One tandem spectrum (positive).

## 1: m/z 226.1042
86.0613:7 [C4H8NO+],90.9773:33,130.0864:18 [C6H12NO2+],144.1038:7,158.0811:100 [C7H12NO3+],163.9426:8,165.0443:10,170.0813:11 [C8H12NO3+],180.0673:5,208.0640:9
Call: The ion is C9H17NNaO4+. Class: Carboxylic acids and derivatives. This ion alone may not settle the call. It comes off at 1.9 min.

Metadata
Mass spectrometer: Q-Exactive
Run type: blank
Method: Q-Exactive LC-MS/MS
Title: 3D-Maize I
Accession: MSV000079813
